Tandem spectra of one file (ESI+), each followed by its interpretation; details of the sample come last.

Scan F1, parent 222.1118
180.101 : 100 [C10H14NO2+ (C2H2O lost)] / 97.088 : 81 / 222.112 : 77 [C12H16NO3+ (precursor)] / 135.080 : 48 [C9H11O+ (C3H5NO2 lost)] / 162.091 : 43 [C10H12NO+ (C2H4O2 lost)] / 163.075 : 32 [C10H11O2+ (C2H5NO lost)] / 117.069 : 21 [C9H9+] / 145.064 : 20 [C10H9O+ (C2H7NO2 lost)] / 149.023 : 20 [C8H5O3+ (C4H11N lost)] / 139.099 : 16 / 134.096 : 15 [C9H12N+ (C3H4O3 lost)] / 84.081 : 13 [C5H10N+] / 96.080 : 11 [C6H10N+] / 120.080 : 11 [C8H10N+] / 91.054 : 10 [C7H7+] / 119.085 : 10 [C9H11+] / 86.060 : 10 [C4H8NO+] / 107.085 : 9 [C8H11+]
Annotation?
The ion is C12H16NO3+. (p = 1.00). Retention 1.4 min.

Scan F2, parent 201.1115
137.096 : 100 [C9H13O+ (CH2O2 + H2O lost)] / 165.091 : 97 [C10H13O2+ (2 H2O lost)] / 183.102 : 62 [C10H15O3+ (H2O lost)] / 116.078 : 34 / 201.111 : 34 [C10H17O4+ (precursor)] / 97.065 : 32 [C6H9O+] / 79.054 : 32 [C6H7+] / 119.085 : 32 [C9H11+ (CH6O4 lost)] / 93.070 : 30 [C7H9+] / 115.075 : 29 [C6H11O2+ (C4H6O2 lost)] / 123.080 : 28 [C8H11O+ (C2H6O3 lost)] / 81.070 : 25 [C6H9+] / 147.080 : 25 [C10H11O+ (3 H2O lost)] / 69.070 : 23 [C5H9+] / 95.085 : 22 [C7H11+] / 85.028 : 22 [C4H5O2+] / 71.049 : 20 [C4H7O+] / 131.974 : 19
What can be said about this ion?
The ion is C10H17O4+. (p = 1.00). Retention 1.4 min.

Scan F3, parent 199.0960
153.091 : 100 [C9H13O2+ (CH2O2 lost)] / 125.023 : 63 [C6H5O3+ (C4H10O lost)] / 181.085 : 55 [C10H13O3+ (H2O lost)] / 142.049 : 51 / 115.075 : 47 [C6H11O2+ (C4H4O2 lost)] / 139.039 : 41 [C7H7O3+ (C3H8O lost)] / 125.059 : 35 [C7H9O2+ (C3H6O2 lost)] / 139.075 : 31 [C8H11O2+ (C2H4O2 lost)] / 180.101 : 29 / 97.028 : 19 [C5H5O2+] / 69.070 : 19 [C5H9+] / 154.094 : 19 / 97.065 : 18 [C6H9O+] / 135.080 : 18 [C9H11O+ (CH2O2 + H2O lost)] / 111.080 : 17 [C7H11O+ (C3H4O3 lost)] / 163.075 : 17 [C10H11O2+ (2 H2O lost)] / 199.096 : 14 [C10H15O4+ (precursor)] / 83.012 : 14 [C4H3O2+]
Which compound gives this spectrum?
Ion C10H15O4+, likely [M+H]+ of C10H14O4; structure open. (p = 0.96). Retention 1.4 min.

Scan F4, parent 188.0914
153.054 : 100 [C8H9O3+ (H2O + NH3 lost)] / 125.023 : 19 [C6H5O3+ (C2H9NO lost)] / 170.027 : 12 / 135.044 : 6 [C8H7O2+ (2 H2O + NH3 lost)] / 154.057 : 5 / 171.065 : 4 [C8H11O4+ (NH3 lost)] / 81.070 : 2
Which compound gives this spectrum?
Ion C8H14NO4+, likely [M+NH4]+ of C8H10O4; structure open. (p = 0.99). Retention 1.5 min.

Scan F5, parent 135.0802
135.080 : 100 [C9H11O+ (precursor)] / 107.049 : 70 [C7H7O+ (C2H4 lost)] / 79.054 : 42 [C6H7+ (C3H4O lost)] / 117.070 : 17 [C9H9+ (H2O lost)] / 107.085 : 15 [C8H11+ (CO lost)] / 91.054 : 12 [C7H7+ (C2H4O lost)] / 55.018 : 11 [C3H3O+ (C6H8 lost)] / 93.070 : 6 [C7H9+ (C2H2O lost)] / 95.049 : 5 [C6H7O+ (C3H4 lost)] / 115.054 : 5 / 108.052 : 4 / 105.070 : 3 [C8H9+ (CH2O lost)] / 67.054 : 3 [C5H7+ (C4H4O lost)] / 109.065 : 2 / 80.057 : 2 / 69.033 : 2 / 53.039 : 2 / 108.044 : 2
Best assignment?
The ion is C9H11O+. (p = 1.00). Retention 1.5 min.

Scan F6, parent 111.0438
111.044 : 100 [C6H7O2+ (precursor)] / 67.054 : 88 [C5H7+ (CO2 lost)] / 83.049 : 84 [C5H7O+ (CO lost)] / 55.054 : 44 [C4H7+ (C2O2 lost)] / 87.004 : 39 / 65.039 : 39 [C5H5+ (CH2O2 lost)] / 55.018 : 33 [C3H3O+ (C3H4O lost)] / 93.033 : 29 [C6H5O+ (H2O lost)] / 68.049 : 12 / 93.070 : 9 / 88.004 : 7 / 97.009 : 5 / 92.049 : 5 / 96.009 : 5 / 69.033 : 5 [C4H5O+ (C2H2O lost)] / 94.029 : 4 / 91.054 : 4 / 68.057 : 4
What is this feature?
The ion is C6H7O2+. (p = 1.00). Retention 1.6 min.

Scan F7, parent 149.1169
73.065 : 100 [C4H9O+ (C3H8O2 lost)] / 59.049 : 87 [C3H7O+ (C4H10O2 lost)] / 121.065 : 46 / 93.070 : 34 / 103.054 : 28 / 121.028 : 23 / 79.054 : 18 [C6H7+ (CH10O3 lost)] / 131.049 : 17 / 107.085 : 14 / 122.060 : 13 / 91.054 : 12 / 55.018 : 12 [C3H3O+ (C4H14O2 lost)] / 107.049 : 11 / 121.101 : 10 / 105.070 : 9 / 105.033 : 9 / 81.070 : 9 [C6H9+ (CH8O3 lost)] / 65.039 : 8 [C5H5+ (C2H12O3 lost)]
Best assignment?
Ion C7H17O3+, likely [M+H]+ of C7H16O3; structure open. (p = 0.93). Retention 1.6 min.

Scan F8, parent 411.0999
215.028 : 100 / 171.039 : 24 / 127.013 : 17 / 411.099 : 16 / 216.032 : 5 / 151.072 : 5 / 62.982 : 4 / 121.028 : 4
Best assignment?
Unassigned. Retention 1.6 min.

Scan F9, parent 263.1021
245.092 : 100 [C13H13N2O3+ (H2O lost)] / 203.081 : 67 [C11H11N2O2+ (C2H4O2 lost)] / 175.086 : 48 [C10H11N2O+ (C3H4O3 lost)] / 91.054 : 38 [C7H7+] / 130.065 : 16 [C9H8N+] / 221.078 : 8 / 246.095 : 8 / 263.104 : 7 [C13H15N2O4+ (precursor)] / 157.076 : 7 [C10H9N2+] / 245.226 : 5 / 81.070 : 5 [C6H9+] / 95.085 : 5 [C7H11+] / 158.060 : 5 [C10H8NO+] / 120.081 : 4 [C8H10N+] / 204.084 : 4 / 109.101 : 4 / 147.091 : 3 / 67.054 : 3
Best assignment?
Ion C13H15N2O4+, likely [M+H]+ of C13H14N2O4; structure open. Class: Carboxylic acids and derivatives. (p = 0.98). Retention 1.6 min.
Chance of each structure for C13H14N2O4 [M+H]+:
- O=C(O)CC1NC(=O)C(Cc2ccccc2)NC1=O, p=0.46
- other, p=0.54

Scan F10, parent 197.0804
153.090 : 100 [C9H13O2+ (CO2 lost)] / 125.023 : 56 [C6H5O3+ (C4H8O lost)] / 197.080 : 49 [C10H13O4+ (precursor)] / 181.085 : 48 / 142.049 : 47 / 137.059 : 41 [C8H9O2+ (C2H4O2 lost)] / 139.039 : 36 [C7H7O3+ (C3H6O lost)] / 125.059 : 33 [C7H9O2+ (C3H4O2 lost)] / 180.101 : 29 / 139.075 : 25 [C8H11O2+ (C2H2O2 lost)] / 97.028 : 18 [C5H5O2+] / 109.064 : 17 [C7H9O+ (C3H4O3 lost)] / 95.049 : 17 [C6H7O+] / 111.080 : 16 [C7H11O+ (C3H2O3 lost)] / 115.039 : 16 [C5H7O3+ (C5H6O lost)] / 81.070 : 15 [C6H9+] / 156.101 : 11 / 83.012 : 10 [C4H3O2+]
What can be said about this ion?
The ion is C10H13O4+. (p = 0.99). Retention 1.7 min.

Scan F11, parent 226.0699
110.060 : 100 [C6H8NO+] / 172.039 : 85 [C10H6NO2+ (3 H2O lost)] / 190.049 : 75 [C10H8NO3+ (2 H2O lost)] / 208.060 : 59 [C10H10NO4+ (H2O lost)] / 165.088 : 22 / 180.065 : 18 [C9H10NO3+ (CH2O2 lost)] / 95.049 : 17 [C6H7O+] / 151.072 : 17 / 226.071 : 11 [C10H12NO5+ (precursor)] / 179.118 : 8 / 89.023 : 6 [C3H5O3+] / 184.096 : 5 / 195.098 : 5 / 191.053 : 5 / 123.044 : 5 [C7H7O2+] / 180.101 : 5 / 136.039 : 5 [C7H6NO2+ (C3H6O3 lost)] / 167.070 : 5 [C9H11O3+ (CHNO2 lost)]
What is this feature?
Ion C10H12NO5+, likely [M+H]+ of C10H11NO5; structure open. (p = 0.98). Retention 1.7 min.
Chance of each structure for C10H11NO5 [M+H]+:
- O=C(O)CC(O)C(=O)Nc1ccccc1O (in silico), p=0.07
- O=C(CC(O)C(=O)O)Nc1ccccc1O (in silico), p=0.03
- other, p=0.90

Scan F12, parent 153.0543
125.023 : 100 [C6H5O3+ (C2H4 lost)] / 79.054 : 68 [C6H7+ (C2H2O3 lost)] / 135.044 : 55 [C8H7O2+ (H2O lost)] / 83.049 : 49 [C5H7O+ (C3H2O2 lost)] / 107.085 : 34 / 107.049 : 33 [C7H7O+ (CH2O2 lost)] / 153.054 : 26 [C8H9O3+ (precursor)] / 110.060 : 21 / 81.070 : 20 [C6H9+ (C2O3 lost)] / 135.091 : 18 / 93.070 : 16 / 111.044 : 14 [C6H7O2+ (C2H2O lost)] / 135.080 : 14 / 67.054 : 9 [C5H7+ (C3H2O3 lost)] / 117.070 : 8 / 97.028 : 8 [C5H5O2+ (C3H4O lost)] / 111.080 : 8 / 91.054 : 7 [C7H7+ (CH2O3 lost)]
Annotation?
The ion is C8H9O3+. (p = 1.00). Retention 1.8 min.

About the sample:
Organism: Alternaria
Instrument: Q Exactive
Method: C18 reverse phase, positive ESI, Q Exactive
Material: fungal culture extract
Time: 3 weeks
Extract: ethyl acetate
Study: Chemical and Genetic Fungal Diversity
